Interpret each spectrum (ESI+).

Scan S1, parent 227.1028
strong (>30%): 96.0448 [C5H6NO+] 85.0765 [C4H9N2+] 116.0709 [C5H10NO2+]
medium (5-30%): 172.9523 209.1317 84.0449 [C4H6NO+] 110.0717 204.0180 227.1029 [C10H15N2O4+ precursor] 84.0814 [C5H10N+] 222.0284 201.0040 190.9629 174.9878 156.9769 114.0916 [C6H12NO+] 140.9113 83.0617 112.0521 200.9856 112.8960 182.9906
Interpretation: The ion is C10H15N2O4+. tR 0.4 min.

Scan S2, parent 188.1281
strong (>30%): 188.1280 [C9H18NO3+ precursor] 170.1174 [C9H16NO2+ (loss of H2O)]
medium (5-30%): 101.0601 [C5H9O2+ (loss of C4H9NO)] 86.0969 [C5H12N+] 171.0576 88.0762 [C4H10NO+] 100.0760 [C5H10NO+ (loss of C4H8O2)] 130.0499 [C5H8NO3+ (loss of C4H10)] 126.0914 [C7H12NO+ (loss of C2H6O2)] 152.1069 [C9H14NO+ (loss of 2 H2O)] 84.0813 [C5H10N+] 114.0929 142.1245 84.0458 118.0864 [C5H12NO2+ (loss of C4H6O)] 130.0864 [C6H12NO2+ (loss of C3H6O)]
weak (<5%): 154.0882 124.1138 171.1490 172.0590 171.1217 148.0604
Interpretation: Likely formula C9H17NO3 ([M+H]+, ion C9H18NO3+). tR 0.4 min.
Possible structures for C9H17NO3 [M+H]+ (probability): 5-morpholin-4-ylpentanoic acid, O=C(O)CCCCN1CCOCC1 38% | Hyacinthacine A4, CC1CCC2C(O)C(O)C(CO)N12 3% | not listed 59%

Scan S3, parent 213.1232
strong (>30%): 213.1232 [C10H17N2O3+ precursor] 116.0708 [C5H10NO2+ (loss of C5H7NO)]
medium (5-30%): 113.9639 131.9742 197.1032
weak (<5%): 117.0741 80.0501 [C5H6N+] 172.9526 90.9482 190.9631 128.9507 146.9616 162.9686 84.0814 84.0449 138.0663
Interpretation: The ion is C10H17N2O3+. Likely class: Carboxylic acids and derivatives. May be an in-source fragment. tR 0.5 min.

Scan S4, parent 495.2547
strong (>30%): 341.1815 [C15H25N4O5+] 155.0814 127.0866 [C6H11N2O+] 244.1289 [C10H18N3O4+]
medium (5-30%): 252.1340 [C12H18N3O3+] 342.1846 213.1232 [C10H17N2O3+] 147.0764 [C5H11N2O3+] 310.1757 195.1128 [C10H15N2O2+] 126.0566 245.1326 266.1135 [C12H16N3O4+] 156.0848 98.0615 224.1393 [C11H18N3O2+] 128.0905 253.1415
weak (<5%): 130.0517 168.0790 477.2542 311.1839
Interpretation: Likely formula C22H34N6O7 ([M+H]+, ion C22H35N6O7+). Likely class: Polypeptides. tR 0.5 min.
Possible structures for C22H34N6O7 [M+H]+ (probability): NCC(=O)N1CCCC1C(=O)N1CCCC1C(=O)N1CCCC1C(=O)NC(CCC(N)=O)C(=O)O (in silico) 23% | not listed 77%

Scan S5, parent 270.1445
strong (>30%): 127.0866 [C6H11N2O+] 123.0918 [C7H11N2+] 155.0813
medium (5-30%): 128.0903 270.1447 [C12H20N3O4+ precursor] 156.0855 116.0708 [C5H10NO2+]
weak (<5%): 149.0729 152.0726 106.0665 213.1267 124.0970 108.0698
Interpretation: The ion is C12H20N3O4+. Likely class: Polypeptides. May be an in-source fragment. tR 0.5 min.

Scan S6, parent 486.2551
strong (>30%): 229.1543 [C11H21N2O3+]
medium (5-30%): 129.0659 [C5H9N2O2+] 102.0928 84.0449 [C4H6NO+] 230.1583 102.0565 240.1015 [C15H14NO2+] 258.1122 [C15H16NO3+] 229.1342 [C14H17N2O+]
weak (<5%): 147.0773 [C5H11N2O3+] 84.0820 223.0741 127.0881 272.1252 155.0817 241.0843
Interpretation: The ion is C21H36N5O8+. tR 1.5 min.

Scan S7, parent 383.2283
strong (>30%): 127.0867 [C6H11N2O+] 155.0814
medium (5-30%): 229.1544 [C11H21N2O3+] 252.1340 [C12H18N3O3+] 383.2279 [C18H31N4O5+ precursor] 128.0904 156.0851
weak (<5%): 151.0865 [C8H11N2O+] 88.0761 136.0638 230.1611 123.0931 326.2135
Interpretation: Likely formula C18H30N4O5 ([M+H]+, ion C18H31N4O5+). Likely class: Polypeptides. tR 1.8 min.
Possible structures for C18H30N4O5 [M+H]+ (probability): CC(C)CC(NC(=O)C1CCCN1C(=O)C1CCCN1C(=O)CN)C(=O)O (in silico) 8% | CCC(C)C(NC(=O)C1CCCN1C(=O)C1CCCN1C(=O)CN)C(=O)O (in silico) 8% | not listed 84%

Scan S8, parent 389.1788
strong (>30%): 389.1782 [C16H30NaO9+ precursor]
medium (5-30%): 149.0233 [C8H5O3+] 155.0701 173.0807 [C8H13O4+]
weak (<5%): 136.0758 217.1072 [C10H17O5+] 111.0443 [C6H7O2+] 140.0681 167.0339 [C8H7O4+] 156.0736 83.0505 193.1000 129.0561 261.1364 127.0772 279.1359 101.0609
Interpretation: Likely formula C16H30O9 ([M+Na]+, ion C16H30NaO9+). This ion alone may not settle the call. tR 2.5 min.

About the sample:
Organism: Homo sapiens
Acquired on: Q Exactive
Study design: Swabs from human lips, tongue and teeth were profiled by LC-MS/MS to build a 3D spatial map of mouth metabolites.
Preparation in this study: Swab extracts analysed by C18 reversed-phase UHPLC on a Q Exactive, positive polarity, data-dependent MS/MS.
Method: C18 RP-UHPLC, Q Exactive, positive mode
Material: mouth swab
Study: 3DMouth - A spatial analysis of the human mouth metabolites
